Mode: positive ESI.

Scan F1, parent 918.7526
311.2539 (2), 337.2735 (3, C21H37O3+), 571.4725 (2, C37H63O4+), 573.4869 (16, C37H65O4+), 597.4879 (23, C39H65O4+), 599.5025 (9, C39H67O4+), 619.4713 (1, C41H63O4+), 619.5268 (2, C39H71O5+), 621.4878 (10, C41H65O4+), 623.5037 (9, C41H67O4+), 625.5202 (2, C41H69O4+), 647.5038 (5, C43H67O4+), 901.7263 (13, C59H97O6+ (loss of NH3)), 918.7532 (100, precursor)
Annotation: Lipid: TG 56:9 (C59H96O6, [M+NH4]+). Elutes at 9.9 min.

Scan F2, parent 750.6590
451.3774 (11, C28H51O4+), 477.3907 (19), 479.4013 (9), 491.4125 (5, C31H55O4+), 505.4258 (6, C32H57O4+), 535.4694 (7), 537.4946 (6), 549.4867 (37, C35H65O4+), 577.5117 (6), 577.5334 (5), 591.5405 (8), 709.3756 (6), 733.6143 (5), 750.6591 (100, precursor)
Annotation: Level 3: TG 43:2 | C46H84O6 | [M+NH4]+. Sum composition; the individual chains are not resolved. Elutes at 9.6 min.

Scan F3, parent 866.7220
545.4537 (9), 547.4706 (13, C35H63O4+), 551.5012 (2, C35H67O4+), 569.4545 (8, C37H61O4+), 571.4684 (8), 573.4870 (5, C37H65O4+), 593.5126 (6, C37H69O5+), 595.4716 (5, C39H63O4+), 597.4846 (3), 599.5005 (6, C39H67O4+), 621.4860 (3, C41H65O4+), 623.5030 (2, C41H67O4+), 849.6935 (11, C55H93O6+ (loss of NH3)), 866.7199 (100, precursor)
Annotation: triacylglycerol; TG 52:7; C55H92O6; [M+NH4]+. Elutes at 9.7 min.

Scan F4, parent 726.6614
389.0659 (3), 439.3825 (9), 453.3922 (36, C28H53O4+), 467.4070 (16), 481.4250 (14, C30H57O4+), 495.4362 (7), 509.4326 (3), 509.4576 (13, C32H61O4+), 523.4662 (5), 537.4813 (13), 551.5018 (12, C35H67O4+ (loss of C9H21NO2)), 565.5273 (4), 667.4764 (3), 726.6572 (100, precursor)
Annotation: triacylglycerol; TG 41:0; C44H84O6; [M+NH4]+. Elutes at 9.7 min.

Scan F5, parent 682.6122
279.2333 (3), 297.2424 (9, C18H33O3+), 369.3517 (100, C27H45+), 665.5885 (12, C45H77O3+ (loss of NH3)), 682.6080 (18, precursor)
Annotation: Lipid CE 18:2;O (C45H76O3, [M+NH4]+); chains and positions are not fixed. Elutes at 9.7 min.

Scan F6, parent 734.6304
339.2897 (7, C21H39O3+), 361.3117 (12, C24H41O2+), 435.3506 (10), 437.3621 (10, C27H49O4+), 461.3623 (6, C29H49O4+), 463.3800 (10, C29H51O4+), 489.3862 (5), 547.4708 (12, C35H63O4+ (loss of C10H21NO2)), 573.4929 (6), 575.4998 (23), 601.5219 (6, C39H69O4+ (loss of C6H15NO2)), 699.6017 (9), 717.6002 (13, C45H81O6+ (loss of NH3)), 734.6287 (100, precursor)
Annotation: Lipid: TG 42:3 (C45H80O6, [M+NH4]+). Elutes at 9.1 min.

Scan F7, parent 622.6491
268.3003 (21, C18H38N+), 282.3183 (1), 286.3107 (3, C18H40NO+), 354.3737 (8, C23H48NO+), 548.5834 (1), 604.6401 (31, C41H82NO+ (loss of H2O)), 605.5957 (1), 622.6492 (100, precursor)
Annotation: C41H84NO2+; most likely C41H83NO2 as [M+H]+. No structure assigned. Likely class: Fatty Acyls. Elutes at 9.2 min.
Ranked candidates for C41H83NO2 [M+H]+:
0.19 CCCCCCCCCCCCCCCCCCCCCCC(=O)NC(C)C(O)CCCCCCCCCCCCCCC (in silico)
0.81 something else

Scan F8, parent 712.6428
411.3458 (8, C25H47O4+), 439.3769 (61, C27H51O4+), 467.4084 (19, C29H55O4+), 495.4422 (21, C31H59O4+), 523.4745 (15, C33H63O4+ (loss of C10H23NO2)), 551.5019 (20, C35H67O4+ (loss of C8H19NO2)), 579.5330 (6, C37H71O4+ (loss of C6H15NO2)), 712.6417 (100, precursor)
Annotation: Lipid: TG 40:0 (C43H82O6, [M+NH4]+). Elutes at 9.6 min.

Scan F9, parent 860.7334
313.2744 (5, C19H37O3+), 549.4878 (99, C35H65O4+), 551.5035 (25, C35H67O4+), 573.4865 (3), 575.5024 (7, C37H67O4+), 577.5179 (22, C37H69O4+), 587.4677 (6, C37H63O5+), 601.5162 (3), 825.6924 (3), 843.7034 (24, C53H95O7+ (loss of NH3)), 860.7314 (100, precursor)
Annotation: C53H98NO7+; most likely C53H94O7 as [M+NH4]+. No structure assigned. Elutes at 9.8 min.

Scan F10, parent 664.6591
264.2680 (3), 266.2840 (3), 278.2847 (41, C19H36N+), 296.2955 (6, C19H38NO+), 628.6354 (11), 646.6486 (100, C43H84NO2+ (loss of H2O)), 664.6577 (23, precursor)
Annotation: C43H86NO3+; most likely C43H85NO3 as [M+H]+. No structure assigned. Likely class: Sphingolipids. Elutes at 9.1 min.

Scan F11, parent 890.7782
569.4557 (2), 571.4707 (3), 575.5037 (3), 577.5187 (25, C37H69O4+), 591.4985 (57, C37H67O5+), 593.5109 (4), 603.5341 (16, C39H71O4+), 617.5134 (31, C39H69O5+), 873.7491 (14), 890.7722 (100, precursor)
Annotation: [M+NH4]+ of TG 52:3;O, C55H100O7; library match, given at the level the spectrum supports. (triacylglycerol). Elutes at 9.6 min.

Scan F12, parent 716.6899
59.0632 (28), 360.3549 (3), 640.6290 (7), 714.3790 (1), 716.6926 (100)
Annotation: No annotation. Elutes at 9.3 min.

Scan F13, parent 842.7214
261.2225 (5, C18H29O+), 337.2747 (3, C21H37O3+), 543.4416 (8, C35H59O4+), 545.4573 (63, C35H61O4+), 547.4730 (65, C35H63O4+), 571.4733 (37, C37H63O4+), 573.4885 (14, C37H65O4+), 597.4888 (45, C39H65O4+), 599.5040 (24, C39H67O4+), 601.5180 (2), 807.6854 (7, C53H91O5+ (loss of H2O + NH3)), 825.6975 (41, C53H93O6+ (loss of NH3)), 840.0168 (2), 842.7209 (100, precursor)
Annotation: [M+NH4]+ of TG 50:5, C53H92O6 (rule-based lipid annotation). Elutes at 9.8 min.

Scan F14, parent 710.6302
409.3319 (9, C25H45O4+), 411.3453 (31, C25H47O4+), 437.3626 (38, C27H49O4+), 439.3762 (3, C27H51O4+), 465.3859 (7), 493.4251 (4, C31H57O4+), 495.4409 (11, C31H59O4+), 521.4501 (4), 523.4728 (11, C33H63O4+ (loss of C10H21NO2)), 577.5146 (35), 605.5507 (7, C39H73O4+ (loss of C4H11NO2)), 675.4532 (4), 692.6946 (5), 710.6252 (100, precursor)
Annotation: Lipid: TG 40:1 (C43H80O6, [M+NH4]+). Sum composition; the individual chains are not resolved. Elutes at 9.3 min.

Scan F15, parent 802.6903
184.0728 (5), 264.2683 (9, C18H34N+), 502.4978 (7, C34H64NO+), 503.4071 (5, C32H55O4+), 505.4225 (8), 531.4448 (4, C34H59O4+), 545.4528 (4), 547.4694 (4), 573.4838 (8), 575.5034 (5, C37H67O4+), 601.5146 (17), 784.7510 (52), 785.6567 (3), 802.6889 (100, precursor)
Annotation: Lipid: TG 47:4 (C50H88O6, [M+NH4]+). Only the total of carbons and double bonds is known. Elutes at 9.7 min.

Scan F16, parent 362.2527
76.0407 (8), 81.0699 (9, C6H9+), 95.0850 (8, C7H11+), 109.1019 (6, C8H13+), 215.1777 (16), 233.1898 (16, C16H25O+ (loss of C2H11NO5)), 251.2023 (24, C16H27O2+ (loss of C2H9NO4)), 269.2131 (8, C16H29O3+ (loss of C2H7NO3)), 280.2257 (12), 308.2208 (20, C18H30NO3+ (loss of 3 H2O)), 326.2341 (100, C18H32NO4+ (loss of 2 H2O)), 327.2531 (10), 344.2424 (22, C18H34NO5+ (loss of H2O)), 362.2547 (54, precursor)
Annotation: C18H36NO6+; most likely C18H35NO6 as [M+H]+. No structure assigned. Likely class: Carboxylic acids and derivatives. Elutes at 9.7 min.
Ranked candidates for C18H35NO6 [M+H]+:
0.19 O=C(O)CNC(=O)CCCCCCCC(O)C(O)CCCCCCO (in silico)
0.81 something else

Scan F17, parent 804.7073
505.4255 (5, C32H57O4+), 507.4396 (13, C32H59O4+), 509.4554 (5, C32H61O4+), 519.4398 (5, C33H59O4+), 522.5233 (6, C34H68NO2+), 533.4551 (9, C34H61O4+), 545.4579 (8, C35H61O4+), 547.4709 (12, C35H63O4+), 559.4705 (5, C36H63O4+), 561.4844 (8), 575.5032 (5, C37H67O4+), 587.5043 (5, C38H67O4+), 603.5314 (4), 804.7073 (100, precursor)
Annotation: Ion formula C50H94NO6+; adduct and structure open. Likely class: Glycerolipids. Elutes at 9.8 min.

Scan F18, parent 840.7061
495.4373 (4), 519.4369 (7), 521.4542 (4, C33H61O4+), 541.4233 (4, C35H57O4+), 543.4401 (5, C35H59O4+), 545.4545 (3, C35H61O4+), 567.4401 (3, C37H59O4+), 569.4551 (3, C37H61O4+), 573.4876 (11, C37H65O4+), 575.5001 (6), 599.5026 (3, C39H67O4+), 601.5178 (20, C39H69O4+), 823.6816 (10, C53H91O6+ (loss of NH3)), 840.7062 (100, precursor)
Annotation: [M+NH4]+ of TG 50:6, C53H90O6 (rule-based lipid annotation). Elutes at 9.7 min.

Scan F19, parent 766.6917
467.4090 (57, C29H55O4+), 493.4248 (100, C31H57O4+), 495.4404 (60, C31H59O4+), 521.4558 (83, C33H61O4+), 523.4714 (20, C33H63O4+), 549.4871 (89, C35H65O4+), 577.5182 (32, C37H69O4+ (loss of C10H23NO2)), 766.6907 (80, precursor)
Annotation: [M+NH4]+ of TG 44:1, C47H88O6 (rule-based lipid annotation). Elutes at 9.8 min.

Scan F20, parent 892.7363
261.2217 (1, C18H29O+), 335.2547 (1), 337.2728 (2, C21H37O3+), 571.4681 (2), 573.4864 (2, C37H65O4+), 577.5179 (13, C37H69O4+), 593.5104 (11), 595.4703 (12, C39H63O4+), 597.4863 (21, C39H65O4+), 599.5010 (7, C39H67O4+), 619.5284 (22, C39H71O5+), 621.4832 (1), 875.7103 (13, C57H95O6+ (loss of NH3)), 892.7421 (100, precursor)
Annotation: [M+NH4]+ of TG 54:8, C57H94O6 (rule-based lipid annotation). Elutes at 9.7 min.

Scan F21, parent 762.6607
463.3781 (8, C29H51O4+), 465.3926 (13, C29H53O4+), 467.4095 (7, C29H55O4+), 489.3939 (13, C31H53O4+), 491.4091 (10, C31H55O4+), 517.4244 (7, C33H57O4+), 519.4401 (5, C33H59O4+), 545.4553 (5, C35H61O4+), 547.4705 (14, C35H63O4+), 573.4873 (5, C37H65O4+ (loss of C10H23NO2)), 575.5034 (19, C37H67O4+ (loss of C10H21NO2)), 603.5336 (6, C39H71O4+ (loss of C8H17NO2)), 745.6309 (4, C47H85O6+ (loss of NH3)), 762.6592 (100, precursor)
Annotation: Level 3: TG 44:3 | C47H84O6 | [M+NH4]+. Elutes at 9.4 min.

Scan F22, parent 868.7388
261.2208 (4, C18H29O+), 311.2581 (2), 337.2729 (3, C21H37O3+), 547.4708 (2), 569.4553 (4, C37H61O4+), 571.4706 (62, C37H63O4+), 573.4861 (62, C37H65O4+), 575.5020 (3, C37H67O4+), 595.4708 (4, C39H63O4+), 597.4862 (53, C39H65O4+), 599.5015 (18, C39H67O4+), 833.6995 (6, C55H93O5+ (loss of H2O + NH3)), 851.7104 (46, C55H95O6+ (loss of NH3)), 868.7336 (100, precursor)
Annotation: Lipid: TG 52:6 (C55H94O6, [M+NH4]+). Elutes at 9.9 min.

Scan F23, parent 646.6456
264.2720 (2), 266.2875 (5), 278.2837 (29, C19H36N+), 296.2939 (3, C19H38NO+), 296.3058 (2), 368.3903 (1), 370.3580 (1), 616.6475 (4), 628.6395 (11, C43H82NO+ (loss of H2O)), 646.6478 (100, precursor)
Annotation: C43H84NO2+; most likely C43H85NO3 as [M+H-H2O]+. No structure assigned. Likely class: Sphingolipids. Elutes at 9.1 min.

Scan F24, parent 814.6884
184.0729 (2), 493.4250 (4, C31H57O4+), 515.4093 (3, C33H55O4+), 517.4229 (12, C33H57O4+), 519.4404 (12, C33H59O4+), 521.4552 (8, C33H61O4+), 543.4379 (6), 569.4537 (3, C37H61O4+), 571.4691 (4), 573.4863 (5, C37H65O4+), 597.4875 (6, C39H65O4+), 599.5004 (10), 797.6630 (11, C51H89O6+ (loss of NH3)), 814.6883 (100, precursor)
Annotation: triacylglycerol; TG 48:5; C51H88O6; [M+NH4]+. Elutes at 9.6 min.

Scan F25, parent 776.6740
264.2680 (3, C18H34N+), 477.3936 (3, C30H53O4+), 479.4081 (12, C30H55O4+), 502.4986 (3, C34H64NO+), 503.4088 (11, C32H55O4+), 505.4286 (6, C32H57O4+), 517.4265 (3, C33H57O4+), 519.4371 (5), 547.4754 (4, C35H63O4+), 561.4842 (4), 575.5023 (52, C37H67O4+), 589.5215 (3, C38H69O4+ (loss of C10H21NO2)), 758.7300 (9), 776.6747 (100, precursor)
Annotation: triacylglycerol; TG 45:3; C48H86O6; [M+NH4]+. Elutes at 9.6 min.

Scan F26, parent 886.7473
573.4893 (7, C37H65O4+), 587.4658 (6, C37H63O5+), 589.4821 (62, C37H65O5+), 591.4996 (6, C37H67O5+), 599.5035 (23, C39H67O4+), 615.4998 (5, C39H67O5+), 869.7212 (10, C55H97O7+ (loss of NH3)), 886.7466 (100, precursor)
Annotation: Tentative composition C55H100NO7+. Elutes at 9.1 min.

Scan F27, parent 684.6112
239.2399 (2), 369.3507 (3, C27H45+), 383.3153 (11, C23H43O4+), 411.3483 (67, C25H47O4+), 439.3777 (12, C27H51O4+), 467.4095 (14, C29H55O4+), 495.4388 (5, C31H59O4+ (loss of C10H23NO2)), 523.4736 (9, C33H63O4+ (loss of C8H19NO2)), 551.5039 (38, C35H67O4+ (loss of C6H15NO2)), 579.5336 (8, C37H71O4+ (loss of C4H11NO2)), 684.6165 (100, precursor)
Annotation: [M+NH4]+ of TG 38:0, C41H78O6 (rule-based lipid annotation). Elutes at 9.2 min.

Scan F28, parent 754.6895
467.4114 (6, C29H55O4+), 481.4240 (43, C30H57O4+), 495.4401 (41, C31H59O4+), 509.4552 (42, C32H61O4+), 523.4722 (11, C33H63O4+), 537.4855 (29, C34H65O4+), 551.5059 (5, C35H67O4+), 565.5001 (1), 565.5242 (3), 754.6905 (100, precursor)
Annotation: Level 3: TG 43:0 | C46H88O6 | [M+NH4]+. Elutes at 9.9 min.

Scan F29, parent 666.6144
195.0319 (10), 296.1917 (8), 311.3014 (26), 369.3511 (100, C27H45+), 369.3727 (6, C24H49O2+), 371.3595 (25), 472.4945 (11), 575.5472 (16), 621.2963 (12), 631.5538 (25), 648.6257 (21), 648.6461 (23), 648.6693 (13), 666.6181 (84, precursor)
Annotation: Lipid: CE 18:2 (C45H76O2, [M+NH4]+). Elutes at 9.5 min.

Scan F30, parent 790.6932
491.4079 (16, C31H55O4+), 493.4242 (51, C31H57O4+), 495.4392 (12, C31H59O4+), 517.4243 (24, C33H57O4+), 519.4398 (34, C33H59O4+), 521.4540 (9, C33H61O4+), 545.4556 (22, C35H61O4+), 547.4706 (17, C35H63O4+), 573.4864 (32, C37H65O4+), 575.5015 (27, C37H67O4+), 601.5171 (10, C39H69O4+ (loss of C10H23NO2)), 755.6535 (2, C49H87O5+ (loss of H2O + NH3)), 773.6597 (11), 790.6870 (100, precursor)
Annotation: [M+NH4]+ of TG 46:3, C49H88O6 (rule-based lipid annotation). Only the total of carbons and double bonds is known. Elutes at 9.7 min.

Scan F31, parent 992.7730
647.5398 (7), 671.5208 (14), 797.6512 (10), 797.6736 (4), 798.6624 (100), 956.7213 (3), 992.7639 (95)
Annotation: Unknown. Elutes at 9.9 min.

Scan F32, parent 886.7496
313.2731 (4, C19H37O3+), 573.4863 (3), 575.5020 (96, C37H67O4+), 577.5175 (55, C37H69O4+), 599.5011 (4, C39H67O4+), 603.5331 (3), 613.4793 (6), 851.7083 (5, C55H95O6+ (loss of H2O + NH3)), 869.7176 (29), 886.7463 (100, precursor)
Annotation: Tentative composition C55H100NO7+. Elutes at 9.9 min.

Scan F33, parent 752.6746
453.3913 (10), 467.4104 (6, C29H55O4+), 479.4098 (21, C30H55O4+), 481.4229 (11, C30H57O4+), 493.4259 (13, C31H57O4+), 495.4386 (12, C31H59O4+), 507.4356 (12), 509.4581 (7, C32H61O4+), 523.4700 (5, C33H63O4+), 535.4708 (6, C34H63O4+), 537.4893 (7, C34H65O4+), 577.5159 (7), 734.7294 (6), 752.6749 (100, precursor)
Annotation: Ion formula C46H90NO6+; adduct and structure open. Likely class: Glycerolipids. Elutes at 9.8 min.

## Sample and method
Sample origin: Homo sapiens
Material: serum
Method: positive mode
Clinical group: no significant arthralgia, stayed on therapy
Time: baseline
Treatment: before aromatase inhibitor therapy
Dataset: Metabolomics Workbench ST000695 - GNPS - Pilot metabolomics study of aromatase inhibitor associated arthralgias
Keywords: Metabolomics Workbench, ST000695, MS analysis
